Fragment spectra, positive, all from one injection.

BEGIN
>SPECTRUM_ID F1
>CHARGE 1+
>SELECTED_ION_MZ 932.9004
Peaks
95.085,4016 "C7H11+"
97.101,4346 "C7H13+"
202.069,5356
421.995,3718
570.621,3901
633.614,9902 "C42H81O3+"
645.613,7656 "C43H81O3+"
659.629,10000 "C44H83O3+"
812.013,4292
877.154,3950
END
Tentative composition C60H118NO5+.

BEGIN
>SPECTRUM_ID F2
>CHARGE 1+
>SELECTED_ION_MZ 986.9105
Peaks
95.085,1426 "C7H11+"
575.500,1333 "C37H67O4+"
601.515,1133 "C39H69O4+"
603.531,4197 "C39H71O4+"
631.564,1138 "C41H75O4+"
661.611,1820 "C43H81O4+"
685.609,1104 "C45H81O4+"
687.627,10000 "C45H83O4+"
689.637,2247
713.639,1188 "C47H85O4+"
END
Level 3: TG 60:3 | C63H116O6 | [M+NH4]+.

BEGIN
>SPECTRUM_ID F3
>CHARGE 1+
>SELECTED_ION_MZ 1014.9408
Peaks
220.909,652
520.868,743
603.535,4883 "C39H71O4+"
631.560,2585
687.621,2744
715.658,10000 "C47H87O4+"
END
[M+NH4]+ of TG 62:3, C65H120O6 (rule-based lipid annotation).

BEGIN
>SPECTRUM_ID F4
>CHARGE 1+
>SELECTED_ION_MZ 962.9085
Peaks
81.069,1125 "C6H9+"
208.051,1003
225.801,1160
239.234,1248
417.322,1327 "C26H43NO3+•"
429.099,1205
577.518,10000 "C37H69O4+"
661.617,1415
663.626,9053 "C43H83O4+"
689.642,9487 "C45H85O4+"
END
Lipid: TG 58:1 (C61H116O6, [M+NH4]+).

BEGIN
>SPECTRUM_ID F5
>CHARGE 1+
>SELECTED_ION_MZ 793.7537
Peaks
59.061,10000 "C2H7N2+"
335.662,1752
337.771,1869
627.960,1864
656.857,2258
END
The ion is C53H97N2O2+. This ion alone may not settle the call.

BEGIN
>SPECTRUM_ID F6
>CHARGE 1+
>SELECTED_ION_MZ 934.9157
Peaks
71.085,1646 "C5H11+"
83.085,1628 "C6H11+"
97.101,2162 "C7H13+"
111.116,1825 "C8H15+"
112.089,1390
194.869,1501
276.289,1693
565.515,2355 "C36H69O4+"
647.633,10000 "C43H83O3+"
661.649,8711 "C44H85O3+"
END
Likely formula C60H116O5 ([M+NH4]+, ion C60H120NO5+).

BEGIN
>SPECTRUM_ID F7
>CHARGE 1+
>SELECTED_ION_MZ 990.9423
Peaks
95.085,1515 "C7H11+"
109.101,780 "C8H13+"
551.503,792 "C35H67O4+"
577.517,7090 "C37H69O4+"
579.535,3208 "C37H71O4+"
605.548,7529 "C39H73O4+"
663.628,3030 "C43H83O4+"
689.642,6255 "C45H85O4+"
691.658,9155 "C45H87O4+"
717.673,10000 "C47H89O4+"
END
triacylglycerol; TG 60:1; C63H120O6; [M+NH4]+. Only the total of carbons and double bonds is known.

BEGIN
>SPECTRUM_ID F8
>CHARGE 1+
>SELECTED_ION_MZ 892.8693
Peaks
71.085,2056 "C5H11+"
83.085,991 "C6H11+"
85.101,1418 "C6H13+"
97.101,1383 "C7H13+"
551.500,953 "C35H67O4+"
565.553,1431 "C37H73O3+"
593.585,758 "C39H77O3+"
605.549,701
619.601,10000 "C41H79O3+"
647.633,771 "C43H83O3+"
END
Tentative composition C57H114NO5+.

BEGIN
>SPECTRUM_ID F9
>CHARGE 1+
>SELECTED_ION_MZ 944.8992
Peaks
71.086,2491 "C5H11+"
83.086,3904 "C6H11+"
85.101,3259 "C6H13+"
97.101,2734 "C7H13+"
575.506,2347
591.568,7217 "C39H75O3+"
645.616,10000 "C43H81O3+"
647.634,2651 "C43H83O3+"
671.632,6313 "C45H83O3+"
673.647,4824 "C45H85O3+"
END
Tentative composition C61H118NO5+.

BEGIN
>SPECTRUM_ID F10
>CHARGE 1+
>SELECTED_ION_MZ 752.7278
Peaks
93.887,685
103.098,780
147.116,737 "C11H15+"
159.195,646
161.132,1014 "C12H17+"
262.906,1219
320.994,770
369.350,10000 "C27H45+"
525.245,651
622.845,856
END
[M+NH4]+ of CE 24:1, C51H90O2 (rule-based lipid annotation).

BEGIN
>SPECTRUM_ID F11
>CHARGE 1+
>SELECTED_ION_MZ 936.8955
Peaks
84.991,2603
84.996,2145
154.175,3086
181.231,2961
183.237,2445
224.784,2371
551.500,4050 "C35H67O4+"
663.621,10000
827.984,2964
884.611,3223
END
triacylglycerol; TG 56:0; C59H114O6; [M+NH4]+. Only the total of carbons and double bonds is known.

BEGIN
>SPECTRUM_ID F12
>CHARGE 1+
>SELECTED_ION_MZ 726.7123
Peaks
135.116,652 "C10H15+"
147.117,770 "C11H15+"
161.132,679 "C12H17+"
175.148,448 "C13H19+"
243.209,450 "C18H27+"
369.350,10000 "C27H45+"
369.397,524
END
[M+NH4]+ of CE 22:0, C49H88O2 (rule-based lipid annotation).

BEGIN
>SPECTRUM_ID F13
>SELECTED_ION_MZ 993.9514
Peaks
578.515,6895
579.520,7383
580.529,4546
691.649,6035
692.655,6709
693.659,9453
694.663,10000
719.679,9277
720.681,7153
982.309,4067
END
Unassigned.

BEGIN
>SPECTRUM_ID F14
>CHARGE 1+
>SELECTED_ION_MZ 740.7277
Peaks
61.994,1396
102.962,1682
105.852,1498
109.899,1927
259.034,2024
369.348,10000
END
[M+NH4]+ of CE 23:0, C50H90O2 (rule-based lipid annotation).

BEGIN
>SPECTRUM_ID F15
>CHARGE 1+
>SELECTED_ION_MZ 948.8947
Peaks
551.502,2917 "C35H67O4+"
563.496,3420
565.514,3364
577.518,2023 "C37H69O4+"
591.529,1929
619.556,2573
647.589,4565
649.611,6006 "C42H81O4+"
661.608,4700 "C43H81O4+"
675.626,10000 "C44H83O4+"
END
triacylglycerol; TG 57:1; C60H114O6; [M+NH4]+.

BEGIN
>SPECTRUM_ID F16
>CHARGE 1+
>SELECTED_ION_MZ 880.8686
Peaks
71.086,3633 "C5H11+"
84.865,982
85.101,2571 "C6H13+"
87.119,941
155.879,999
183.850,936
551.504,1102
579.569,1329 "C38H75O3+"
593.585,3281 "C39H77O3+"
607.600,10000 "C40H79O3+"
END
Likely formula C56H110O5 ([M+NH4]+, ion C56H114NO5+).

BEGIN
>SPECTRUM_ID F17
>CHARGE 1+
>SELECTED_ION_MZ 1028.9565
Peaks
135.108,1720
313.373,1829
417.871,2285
460.535,1951
617.542,2527
701.637,2505
715.654,5708 "C47H87O4+"
729.675,10000 "C48H89O4+"
927.705,2101
END
Likely formula C66H122O6 ([M+NH4]+, ion C66H126NO6+). Class: Glycerolipids.

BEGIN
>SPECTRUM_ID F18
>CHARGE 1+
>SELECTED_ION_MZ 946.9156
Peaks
69.070,1149 "C5H9+"
71.085,1147 "C5H11+"
83.085,1930 "C6H11+"
95.085,974 "C7H11+"
97.101,2529 "C7H13+"
111.116,1409 "C8H15+"
563.537,815 "C37H71O3+"
577.517,2739 "C37H69O4+"
647.631,5977 "C43H83O3+"
673.647,10000 "C45H85O3+"
END
Tentative composition C61H120NO5+.

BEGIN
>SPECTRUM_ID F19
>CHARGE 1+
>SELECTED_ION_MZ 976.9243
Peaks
109.101,1355 "C8H13+"
563.498,2761
577.518,8887 "C37H69O4+"
591.533,6357 "C38H71O4+"
605.546,1462 "C39H73O4+"
675.621,2028
677.644,10000 "C44H85O4+"
689.642,3540 "C45H85O4+"
691.654,1283
703.656,9507 "C46H87O4+"
END
[M+NH4]+ of TG 59:1, C62H118O6 (rule-based lipid annotation).

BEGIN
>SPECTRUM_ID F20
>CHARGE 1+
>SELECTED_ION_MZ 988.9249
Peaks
95.085,566 "C7H11+"
265.251,688 "C18H33O+"
577.517,1906 "C37H69O4+"
603.533,4624 "C39H71O4+"
605.548,788 "C39H73O4+"
661.611,431 "C43H81O4+"
687.626,841 "C45H83O4+"
689.641,10000 "C45H85O4+"
715.658,1316 "C47H87O4+"
717.674,493 "C47H89O4+"
END
[M+NH4]+ of TG 60:2, C63H118O6 (rule-based lipid annotation).

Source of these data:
Source: Homo sapiens
Mass spectrometer: Thermo Q Exactive Orbitrap
Preparation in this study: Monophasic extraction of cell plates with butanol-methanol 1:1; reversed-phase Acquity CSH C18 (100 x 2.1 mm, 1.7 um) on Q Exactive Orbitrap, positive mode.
Sample: material: prostate cancer cells; extract: butanol-methanol 1:1; strain: CWR22res; genotype: empty vector control; condition: CWR22res_EV
Dataset: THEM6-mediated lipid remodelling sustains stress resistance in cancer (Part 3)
